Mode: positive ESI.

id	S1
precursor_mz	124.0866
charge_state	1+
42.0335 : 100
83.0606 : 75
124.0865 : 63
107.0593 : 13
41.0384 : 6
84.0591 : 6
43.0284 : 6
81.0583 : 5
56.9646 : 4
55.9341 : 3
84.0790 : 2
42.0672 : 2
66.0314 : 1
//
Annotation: Ion formula C6H10N3+; adduct and structure open. Estimated probability 1.00. Retention time: 10.4 min.
Peak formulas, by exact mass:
  124.0865 = C6H10N3+ (precursor)
  107.0593 = C6H7N2+ (loss of NH3)
  83.0606 = C4H7N2+ (loss of C2H3N)
  42.0335 = C2H4N+ (loss of C4H6N2)
  41.0384 = C3H5+ (loss of C3H5N3)

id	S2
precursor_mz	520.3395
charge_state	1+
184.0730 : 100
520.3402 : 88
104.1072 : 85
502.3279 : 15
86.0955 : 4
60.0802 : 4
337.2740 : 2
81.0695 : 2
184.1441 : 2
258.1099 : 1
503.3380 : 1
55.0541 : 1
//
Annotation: Fragments are those of a lysophosphatidylcholine. Mass fits LPC 18:2, C26H50NO7P, as [M+H]+. Retention time: 10.4 min.
Peak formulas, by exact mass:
  520.3402 = C26H51NO7P+ (precursor)
  502.3279 = C26H49NO6P+ (loss of H2O)
  184.0730 = C5H15NO4P+
  104.1072 = C5H14NO+
  86.0955 = C5H12N+

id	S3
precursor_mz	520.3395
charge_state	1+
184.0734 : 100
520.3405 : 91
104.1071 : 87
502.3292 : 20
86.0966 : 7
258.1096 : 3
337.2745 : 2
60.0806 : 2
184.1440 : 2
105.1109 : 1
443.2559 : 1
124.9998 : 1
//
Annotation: Fragments are those of a lysophosphatidylcholine. Mass fits LPC 18:2, C26H50NO7P, as [M+H]+. Retention time: 10.4 min.
Peak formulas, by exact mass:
  520.3405 = C26H51NO7P+ (precursor)
  502.3292 = C26H49NO6P+ (loss of H2O)
  184.0734 = C5H15NO4P+
  104.1071 = C5H14NO+
  86.0966 = C5H12N+

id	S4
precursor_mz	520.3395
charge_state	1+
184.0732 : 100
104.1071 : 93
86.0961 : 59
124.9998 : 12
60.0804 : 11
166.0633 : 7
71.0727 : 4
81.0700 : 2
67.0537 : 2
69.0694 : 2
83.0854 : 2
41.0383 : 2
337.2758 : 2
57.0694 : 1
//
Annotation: Fragments are those of a lysophosphatidylcholine. Mass fits LPC 18:2, C26H50NO7P, as [M+H]+. Retention time: 10.4 min.
Peak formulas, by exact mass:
  184.0732 = C5H15NO4P+
  166.0633 = C5H13NO3P+
  124.9998 = C2H6O4P+
  104.1071 = C5H14NO+
  86.0961 = C5H12N+
  60.0804 = C3H10N+

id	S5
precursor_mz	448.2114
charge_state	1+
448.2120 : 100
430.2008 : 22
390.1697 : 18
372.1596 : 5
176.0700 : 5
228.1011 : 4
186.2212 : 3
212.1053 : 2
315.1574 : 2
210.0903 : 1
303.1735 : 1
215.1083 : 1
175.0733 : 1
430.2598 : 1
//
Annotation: Ion formula C27H30NO5+; adduct and structure open. Likely class: Naphthopyrans. Estimated probability 0.99. Retention time: 10.4 min.
Peak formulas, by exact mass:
  448.2120 = C27H30NO5+ (precursor)
  430.2008 = C27H28NO4+ (loss of H2O)
  390.1697 = C24H24NO4+ (loss of C3H6O)
  372.1596 = C24H22NO3+ (loss of C3H8O2)
  315.1574 = C19H23O4+
  303.1735 = C22H23O+
  228.1011 = C14H14NO2+
  210.0903 = C14H12NO+
  176.0700 = C10H10NO2+

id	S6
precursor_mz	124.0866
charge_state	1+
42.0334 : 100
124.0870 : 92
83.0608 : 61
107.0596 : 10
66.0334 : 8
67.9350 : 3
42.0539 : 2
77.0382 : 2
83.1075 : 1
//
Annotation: Ion formula C6H10N3+; adduct and structure open. Estimated probability 1.00. Retention time: 10.4 min.
Peak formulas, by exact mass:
  124.0870 = C6H10N3+ (precursor)
  107.0596 = C6H7N2+ (loss of NH3)
  83.0608 = C4H7N2+ (loss of C2H3N)
  66.0334 = C4H4N+ (loss of C2H6N2)
  42.0334 = C2H4N+ (loss of C4H6N2)

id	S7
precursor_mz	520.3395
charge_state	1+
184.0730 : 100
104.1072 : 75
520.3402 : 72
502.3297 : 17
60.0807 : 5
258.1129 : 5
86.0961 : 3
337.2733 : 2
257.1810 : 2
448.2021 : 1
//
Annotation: lysophosphatidylcholine; LPC 18:2; C26H50NO7P; [M+H]+. Retention time: 10.5 min.
Peak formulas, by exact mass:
  520.3402 = C26H51NO7P+ (precursor)
  502.3297 = C26H49NO6P+ (loss of H2O)
  258.1129 = C15H16NO3+
  184.0730 = C5H15NO4P+
  104.1072 = C5H14NO+
  60.0807 = C3H10N+

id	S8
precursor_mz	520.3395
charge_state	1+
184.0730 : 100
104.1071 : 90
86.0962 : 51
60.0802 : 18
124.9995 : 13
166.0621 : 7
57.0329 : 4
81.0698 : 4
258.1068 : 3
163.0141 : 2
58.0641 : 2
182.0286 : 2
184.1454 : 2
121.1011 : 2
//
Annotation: lysophosphatidylcholine; LPC 18:2; C26H50NO7P; [M+H]+. Retention time: 10.5 min.
Peak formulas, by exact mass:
  184.0730 = C5H15NO4P+
  166.0621 = C5H13NO3P+
  124.9995 = C2H6O4P+
  104.1071 = C5H14NO+
  86.0962 = C5H12N+
  60.0802 = C3H10N+

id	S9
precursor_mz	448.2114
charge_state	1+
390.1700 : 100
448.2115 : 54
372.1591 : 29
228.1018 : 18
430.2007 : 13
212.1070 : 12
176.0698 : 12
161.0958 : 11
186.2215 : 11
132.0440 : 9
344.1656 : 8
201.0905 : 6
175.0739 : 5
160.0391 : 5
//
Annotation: Ion formula C27H30NO5+; adduct and structure open. Estimated probability 0.98. Retention time: 10.5 min.
Peak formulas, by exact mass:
  448.2115 = C27H30NO5+ (precursor)
  430.2007 = C27H28NO4+ (loss of H2O)
  390.1700 = C24H24NO4+ (loss of C3H6O)
  372.1591 = C24H22NO3+ (loss of C3H8O2)
  228.1018 = C14H14NO2+
  212.1070 = C14H14NO+
  201.0905 = C13H13O2+
  176.0698 = C10H10NO2+
  161.0958 = C11H13O+
  160.0391 = C9H6NO2+
  132.0440 = C8H6NO+

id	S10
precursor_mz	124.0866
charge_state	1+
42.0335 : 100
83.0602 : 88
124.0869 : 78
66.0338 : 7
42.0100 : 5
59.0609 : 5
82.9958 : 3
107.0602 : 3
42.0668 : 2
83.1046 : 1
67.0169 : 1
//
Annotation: Ion formula C6H10N3+; adduct and structure open. Estimated probability 0.98. Retention time: 10.5 min.
Peak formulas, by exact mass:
  124.0869 = C6H10N3+ (precursor)
  83.0602 = C4H7N2+ (loss of C2H3N)
  66.0338 = C4H4N+ (loss of C2H6N2)
  59.0609 = C2H7N2+ (loss of C4H3N)
  42.0335 = C2H4N+ (loss of C4H6N2)

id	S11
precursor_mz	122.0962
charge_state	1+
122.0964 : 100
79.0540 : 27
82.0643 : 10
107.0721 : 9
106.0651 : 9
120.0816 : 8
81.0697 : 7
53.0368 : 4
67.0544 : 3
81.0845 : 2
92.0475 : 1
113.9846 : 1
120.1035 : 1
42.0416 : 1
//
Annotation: Likely formula C8H11N ([M+H]+, ion C8H12N+). Estimated probability 0.95. Retention time: 10.5 min.
Peak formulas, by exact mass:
  122.0964 = C8H12N+ (precursor)
  107.0721 = C7H9N+•
  106.0651 = C7H8N+ (loss of CH4)
  82.0643 = C5H8N+ (loss of C3H4)
  81.0697 = C6H9+ (loss of C2H3N)
  79.0540 = C6H7+ (loss of C2H5N)
  67.0544 = C5H7+ (loss of C3H5N)
Ranked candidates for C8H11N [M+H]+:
  2,4,6-Trimethylpyridine, Cc1cc(C)nc(C)c1, p=48%
  2,3,6-trimethylpyridine, Cc1ccc(C)c(C)n1, p=6%
  none of these, p=46%

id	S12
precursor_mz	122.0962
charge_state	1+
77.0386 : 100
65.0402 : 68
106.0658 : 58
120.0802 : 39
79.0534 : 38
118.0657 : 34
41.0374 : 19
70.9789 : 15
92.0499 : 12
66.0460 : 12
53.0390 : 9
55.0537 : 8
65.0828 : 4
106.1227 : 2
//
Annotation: Likely formula C8H11N ([M+H]+, ion C8H12N+). Likely class: Pyridines and derivatives. Estimated probability 0.96. Retention time: 10.5 min.
Peak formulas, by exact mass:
  106.0658 = C7H8N+ (loss of CH4)
  92.0499 = C6H6N+ (loss of C2H6)
  79.0534 = C6H7+ (loss of C2H5N)
  77.0386 = C6H5+ (loss of C2H7N)
  55.0537 = C4H7+ (loss of C4H5N)
  53.0390 = C4H5+ (loss of C4H7N)
Ranked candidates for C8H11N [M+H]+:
  2,4,6-Trimethylpyridine, Cc1cc(C)nc(C)c1, p=28%
  2,3,6-trimethylpyridine, Cc1ccc(C)c(C)n1, p=6%
  2,3,5-Trimethylpyridine, Cc1cnc(C)c(C)c1, p=4%
  none of these, p=62%

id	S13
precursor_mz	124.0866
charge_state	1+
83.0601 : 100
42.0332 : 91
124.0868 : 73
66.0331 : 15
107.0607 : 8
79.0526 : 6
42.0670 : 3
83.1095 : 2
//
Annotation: Ion formula C6H10N3+; adduct and structure open. Estimated probability 1.00. Retention time: 10.5 min.
Peak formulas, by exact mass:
  124.0868 = C6H10N3+ (precursor)
  107.0607 = C6H7N2+ (loss of NH3)
  83.0601 = C4H7N2+ (loss of C2H3N)
  66.0331 = C4H4N+ (loss of C2H6N2)
  42.0332 = C2H4N+ (loss of C4H6N2)

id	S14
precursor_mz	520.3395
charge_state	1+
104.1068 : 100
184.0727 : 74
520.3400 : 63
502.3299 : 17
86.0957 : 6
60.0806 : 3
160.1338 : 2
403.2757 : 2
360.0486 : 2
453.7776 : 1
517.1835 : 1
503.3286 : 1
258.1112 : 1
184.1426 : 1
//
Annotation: Level 3: LPC 18:2 | C26H50NO7P | [M+H]+. Double-bond position and branching are not determined. Retention time: 10.5 min.
Peak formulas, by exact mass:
  520.3400 = C26H51NO7P+ (precursor)
  502.3299 = C26H49NO6P+ (loss of H2O)
  184.0727 = C5H15NO4P+
  104.1068 = C5H14NO+
  86.0957 = C5H12N+

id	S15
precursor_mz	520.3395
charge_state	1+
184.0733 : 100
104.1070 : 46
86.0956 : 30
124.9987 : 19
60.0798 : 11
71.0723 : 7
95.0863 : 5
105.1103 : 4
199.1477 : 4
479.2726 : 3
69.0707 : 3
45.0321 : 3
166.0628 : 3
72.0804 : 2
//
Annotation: lysophosphatidylcholine; LPC 18:2; C26H50NO7P; [M+H]+. The chain is known only by its carbons and double bonds. Retention time: 10.5 min.
Peak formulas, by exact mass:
  184.0733 = C5H15NO4P+
  124.9987 = C2H6O4P+
  104.1070 = C5H14NO+
  95.0863 = C7H11+
  86.0956 = C5H12N+
  60.0798 = C3H10N+

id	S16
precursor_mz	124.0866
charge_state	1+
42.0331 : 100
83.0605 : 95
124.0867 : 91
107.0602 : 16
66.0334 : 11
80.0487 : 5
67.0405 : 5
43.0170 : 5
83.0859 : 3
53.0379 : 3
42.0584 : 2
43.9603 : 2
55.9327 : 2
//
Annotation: Ion formula C6H10N3+; adduct and structure open. Estimated probability 1.00. Retention time: 10.6 min.
Peak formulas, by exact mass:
  124.0867 = C6H10N3+ (precursor)
  107.0602 = C6H7N2+ (loss of NH3)
  83.0605 = C4H7N2+ (loss of C2H3N)
  80.0487 = C5H6N+ (loss of CH4N2)
  66.0334 = C4H4N+ (loss of C2H6N2)
  42.0331 = C2H4N+ (loss of C4H6N2)

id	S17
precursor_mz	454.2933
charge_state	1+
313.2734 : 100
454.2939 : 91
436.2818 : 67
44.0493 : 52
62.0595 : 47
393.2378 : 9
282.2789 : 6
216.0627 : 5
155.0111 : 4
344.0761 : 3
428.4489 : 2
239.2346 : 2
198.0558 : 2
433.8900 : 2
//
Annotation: LPE 16:0, C21H44NO7P, [M+H]+; lysophosphatidylethanolamine by its class-specific fragments. Retention time: 10.6 min.
Peak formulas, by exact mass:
  454.2939 = C21H45NO7P+ (precursor)
  436.2818 = C21H43NO6P+ (loss of H2O)
  393.2378 = C19H38O6P+ (loss of C2H7NO)
  313.2734 = C19H37O3+
  282.2789 = C18H36NO+
  216.0627 = C5H15NO6P+
  62.0595 = C2H8NO+
  44.0493 = C2H6N+

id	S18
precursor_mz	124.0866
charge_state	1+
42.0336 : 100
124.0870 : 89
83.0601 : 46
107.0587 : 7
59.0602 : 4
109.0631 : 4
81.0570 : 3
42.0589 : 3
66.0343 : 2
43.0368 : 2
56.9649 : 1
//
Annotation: Ion formula C6H10N3+; adduct and structure open. Estimated probability 1.00. Retention time: 10.6 min.
Peak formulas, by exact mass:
  124.0870 = C6H10N3+ (precursor)
  83.0601 = C4H7N2+ (loss of C2H3N)
  59.0602 = C2H7N2+ (loss of C4H3N)
  42.0336 = C2H4N+ (loss of C4H6N2)

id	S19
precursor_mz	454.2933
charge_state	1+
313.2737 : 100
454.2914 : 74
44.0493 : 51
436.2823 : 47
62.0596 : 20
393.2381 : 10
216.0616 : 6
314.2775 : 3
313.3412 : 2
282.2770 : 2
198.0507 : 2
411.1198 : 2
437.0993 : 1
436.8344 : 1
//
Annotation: Level 3: LPE 16:0 | C21H44NO7P | [M+H]+. Retention time: 10.6 min.
Peak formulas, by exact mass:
  454.2914 = C21H45NO7P+ (precursor)
  436.2823 = C21H43NO6P+ (loss of H2O)
  393.2381 = C19H38O6P+ (loss of C2H7NO)
  313.2737 = C19H37O3+
  62.0596 = C2H8NO+
  44.0493 = C2H6N+

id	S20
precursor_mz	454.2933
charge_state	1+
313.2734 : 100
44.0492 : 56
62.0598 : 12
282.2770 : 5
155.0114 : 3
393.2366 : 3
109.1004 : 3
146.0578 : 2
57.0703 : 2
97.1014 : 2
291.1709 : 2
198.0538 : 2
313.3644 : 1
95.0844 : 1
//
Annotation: Lipid: LPE 16:0 (C21H44NO7P, [M+H]+). Branching and the place of the chain on the backbone are not determined. Retention time: 10.6 min.
Peak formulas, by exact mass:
  313.2734 = C19H37O3+
  62.0598 = C2H8NO+
  44.0492 = C2H6N+

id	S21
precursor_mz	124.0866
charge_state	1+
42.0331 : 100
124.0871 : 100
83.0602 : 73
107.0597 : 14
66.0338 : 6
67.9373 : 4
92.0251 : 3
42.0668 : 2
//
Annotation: Ion formula C6H10N3+; adduct and structure open. Estimated probability 1.00. Retention time: 10.6 min.
Peak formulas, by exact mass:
  124.0871 = C6H10N3+ (precursor)
  107.0597 = C6H7N2+ (loss of NH3)
  83.0602 = C4H7N2+ (loss of C2H3N)
  66.0338 = C4H4N+ (loss of C2H6N2)
  42.0331 = C2H4N+ (loss of C4H6N2)

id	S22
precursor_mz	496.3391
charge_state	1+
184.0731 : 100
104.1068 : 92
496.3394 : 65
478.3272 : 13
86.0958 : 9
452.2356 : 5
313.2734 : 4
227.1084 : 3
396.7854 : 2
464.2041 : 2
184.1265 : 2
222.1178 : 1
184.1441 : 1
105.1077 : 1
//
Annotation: LPC 16:0, C24H50NO7P, [M+H]+; lysophosphatidylcholine by its class-specific fragments. The spectrum gives chain length, not branching or attachment site. Retention time: 10.6 min.
Peak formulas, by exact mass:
  496.3394 = C24H51NO7P+ (precursor)
  478.3272 = C24H49NO6P+ (loss of H2O)
  313.2734 = C19H37O3+
  184.0731 = C5H15NO4P+
  104.1068 = C5H14NO+
  86.0958 = C5H12N+

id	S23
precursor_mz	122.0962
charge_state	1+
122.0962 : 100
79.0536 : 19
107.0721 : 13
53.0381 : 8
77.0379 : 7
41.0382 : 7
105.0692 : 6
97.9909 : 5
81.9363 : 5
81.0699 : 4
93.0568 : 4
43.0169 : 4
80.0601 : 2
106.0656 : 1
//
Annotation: Likely formula C8H11N ([M+H]+, ion C8H12N+). Estimated probability 0.94. Retention time: 10.7 min.
Peak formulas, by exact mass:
  122.0962 = C8H12N+ (precursor)
  107.0721 = C7H9N+•
  106.0656 = C7H8N+ (loss of CH4)
  105.0692 = C8H9+ (loss of NH3)
  93.0568 = C6H7N+•
  81.0699 = C6H9+ (loss of C2H3N)
  79.0536 = C6H7+ (loss of C2H5N)
  77.0379 = C6H5+ (loss of C2H7N)
  53.0381 = C4H5+ (loss of C4H7N)
  41.0382 = C3H5+ (loss of C5H7N)
Ranked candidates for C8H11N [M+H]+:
  2,4,6-Trimethylpyridine, Cc1cc(C)nc(C)c1, p=48%
  2,3,6-trimethylpyridine, Cc1ccc(C)c(C)n1, p=6%
  none of these, p=46%

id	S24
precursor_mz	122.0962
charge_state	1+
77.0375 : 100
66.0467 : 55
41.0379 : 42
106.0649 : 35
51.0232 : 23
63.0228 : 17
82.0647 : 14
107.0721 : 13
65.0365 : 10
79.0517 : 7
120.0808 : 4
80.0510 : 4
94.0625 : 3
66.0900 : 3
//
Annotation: Likely formula C8H11N ([M+H]+, ion C8H12N+). Estimated probability 0.95. Retention time: 10.7 min.
Peak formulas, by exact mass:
  107.0721 = C7H9N+•
  106.0649 = C7H8N+ (loss of CH4)
  82.0647 = C5H8N+ (loss of C3H4)
  77.0375 = C6H5+ (loss of C2H7N)
  63.0228 = C5H3+ (loss of C3H9N)
  51.0232 = C4H3+ (loss of C4H9N)
  41.0379 = C3H5+ (loss of C5H7N)
Ranked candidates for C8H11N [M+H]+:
  2,4,6-Trimethylpyridine, Cc1cc(C)nc(C)c1, p=28%
  2,3,6-trimethylpyridine, Cc1ccc(C)c(C)n1, p=6%
  2,3,5-Trimethylpyridine, Cc1cnc(C)c(C)c1, p=4%
  none of these, p=62%

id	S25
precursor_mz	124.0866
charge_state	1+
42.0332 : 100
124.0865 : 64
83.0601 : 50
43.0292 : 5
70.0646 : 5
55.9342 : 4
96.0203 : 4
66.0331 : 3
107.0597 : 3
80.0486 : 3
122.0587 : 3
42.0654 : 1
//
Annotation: Ion formula C6H10N3+; adduct and structure open. Estimated probability 1.00. Retention time: 10.7 min.
Peak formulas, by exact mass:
  124.0865 = C6H10N3+ (precursor)
  83.0601 = C4H7N2+ (loss of C2H3N)
  70.0646 = C4H8N+ (loss of C2H2N2)
  42.0332 = C2H4N+ (loss of C4H6N2)

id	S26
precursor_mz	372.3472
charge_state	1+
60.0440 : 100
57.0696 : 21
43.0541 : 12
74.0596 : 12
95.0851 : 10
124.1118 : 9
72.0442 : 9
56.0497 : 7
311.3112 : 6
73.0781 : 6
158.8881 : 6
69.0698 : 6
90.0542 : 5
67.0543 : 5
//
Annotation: Likely formula C22H45NO3 ([M+H]+, ion C22H46NO3+). Estimated probability 0.91. Retention time: 10.7 min.
Peak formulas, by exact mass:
  124.1118 = C8H14N+
  95.0851 = C7H11+
  90.0542 = C3H8NO2+
  74.0596 = C3H8NO+
  72.0442 = C3H6NO+
  69.0698 = C5H9+
  67.0543 = C5H7+
  60.0440 = C2H6NO+
  57.0696 = C4H9+
  56.0497 = C3H6N+
  43.0541 = C3H7+

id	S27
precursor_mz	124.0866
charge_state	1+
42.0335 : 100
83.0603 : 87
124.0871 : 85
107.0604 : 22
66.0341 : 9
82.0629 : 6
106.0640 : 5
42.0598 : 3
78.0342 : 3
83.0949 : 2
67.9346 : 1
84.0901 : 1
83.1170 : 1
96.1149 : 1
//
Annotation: Ion formula C6H10N3+; adduct and structure open. Estimated probability 1.00. Retention time: 10.7 min.
Peak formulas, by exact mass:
  124.0871 = C6H10N3+ (precursor)
  107.0604 = C6H7N2+ (loss of NH3)
  83.0603 = C4H7N2+ (loss of C2H3N)
  66.0341 = C4H4N+ (loss of C2H6N2)
  42.0335 = C2H4N+ (loss of C4H6N2)

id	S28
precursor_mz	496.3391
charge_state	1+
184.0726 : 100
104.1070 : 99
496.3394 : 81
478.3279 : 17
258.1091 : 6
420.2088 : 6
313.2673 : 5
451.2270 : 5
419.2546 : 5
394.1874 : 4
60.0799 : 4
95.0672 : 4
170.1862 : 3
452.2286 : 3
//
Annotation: Fragments are those of a lysophosphatidylcholine. Mass fits LPC 16:0, C24H50NO7P, as [M+H]+. Retention time: 10.7 min.
Peak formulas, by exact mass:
  496.3394 = C24H51NO7P+ (precursor)
  478.3279 = C24H49NO6P+ (loss of H2O)
  419.2546 = C21H40O6P+ (loss of C3H11NO)
  258.1091 = C8H21NO6P+
  184.0726 = C5H15NO4P+
  104.1070 = C5H14NO+

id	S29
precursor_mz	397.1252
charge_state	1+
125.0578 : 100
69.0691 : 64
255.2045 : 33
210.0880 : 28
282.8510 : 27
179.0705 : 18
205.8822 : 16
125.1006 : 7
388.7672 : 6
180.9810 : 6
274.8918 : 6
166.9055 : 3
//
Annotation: No confident match or formula. Retention time: 10.7 min.

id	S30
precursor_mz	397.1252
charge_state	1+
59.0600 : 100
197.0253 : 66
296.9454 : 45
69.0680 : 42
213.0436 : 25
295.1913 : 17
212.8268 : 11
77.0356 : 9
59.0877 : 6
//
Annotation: Unassigned. Retention time: 10.7 min.

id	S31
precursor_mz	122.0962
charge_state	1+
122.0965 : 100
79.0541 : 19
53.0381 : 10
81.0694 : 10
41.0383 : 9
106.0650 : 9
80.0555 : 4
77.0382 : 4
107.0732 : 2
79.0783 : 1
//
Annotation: Ion formula C8H12N+; adduct and structure open. Estimated probability 1.00. Retention time: 10.7 min.
Peak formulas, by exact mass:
  122.0965 = C8H12N+ (precursor)
  107.0732 = C7H9N+•
  106.0650 = C7H8N+ (loss of CH4)
  81.0694 = C6H9+ (loss of C2H3N)
  79.0541 = C6H7+ (loss of C2H5N)
  77.0382 = C6H5+ (loss of C2H7N)
  53.0381 = C4H5+ (loss of C4H7N)
  41.0383 = C3H5+ (loss of C5H7N)

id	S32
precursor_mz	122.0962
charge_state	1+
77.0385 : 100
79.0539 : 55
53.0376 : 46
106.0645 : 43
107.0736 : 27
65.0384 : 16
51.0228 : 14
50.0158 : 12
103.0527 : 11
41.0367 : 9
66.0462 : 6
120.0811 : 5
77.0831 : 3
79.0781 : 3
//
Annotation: Likely formula C8H11N ([M+H]+, ion C8H12N+). Estimated probability 0.98. Retention time: 10.7 min.
Peak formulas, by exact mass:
  107.0736 = C7H9N+•
  106.0645 = C7H8N+ (loss of CH4)
  79.0539 = C6H7+ (loss of C2H5N)
  77.0385 = C6H5+ (loss of C2H7N)
  65.0384 = C5H5+ (loss of C3H7N)
  53.0376 = C4H5+ (loss of C4H7N)
  51.0228 = C4H3+ (loss of C4H9N)
  50.0158 = C4H2+•
Ranked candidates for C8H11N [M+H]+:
  2,4,6-Trimethylpyridine, Cc1cc(C)nc(C)c1, p=28%
  2,3,6-trimethylpyridine, Cc1ccc(C)c(C)n1, p=6%
  2,3,5-Trimethylpyridine, Cc1cnc(C)c(C)c1, p=4%
  none of these, p=62%

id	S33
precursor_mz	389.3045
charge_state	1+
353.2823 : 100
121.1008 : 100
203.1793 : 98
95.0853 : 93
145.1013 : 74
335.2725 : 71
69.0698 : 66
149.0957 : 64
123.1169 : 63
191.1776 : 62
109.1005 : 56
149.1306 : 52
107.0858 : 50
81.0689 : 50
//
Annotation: Ion formula C25H41O3+; adduct and structure open. Estimated probability 1.00. Retention time: 10.8 min.
Peak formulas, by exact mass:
  353.2823 = C25H37O+ (loss of 2 H2O)
  335.2725 = C25H35+ (loss of 3 H2O)
  203.1793 = C15H23+
  149.0957 = C10H13O+
  145.1013 = C11H13+
  123.1169 = C9H15+
  121.1008 = C9H13+
  109.1005 = C8H13+
  107.0858 = C8H11+
  95.0853 = C7H11+
  81.0689 = C6H9+
  69.0698 = C5H9+

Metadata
Organism: Aspergillus section Flavi
MS platform: Agilent Quadrupole Time-of-Flight LC/MS
Study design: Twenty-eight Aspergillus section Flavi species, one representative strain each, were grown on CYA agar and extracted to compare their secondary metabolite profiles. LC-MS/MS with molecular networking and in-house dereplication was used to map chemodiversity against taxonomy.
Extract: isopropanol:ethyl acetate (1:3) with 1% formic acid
Medium: Czapek yeast agar (CYA)
Material: agar culture plugs
Time: 7 days
Project: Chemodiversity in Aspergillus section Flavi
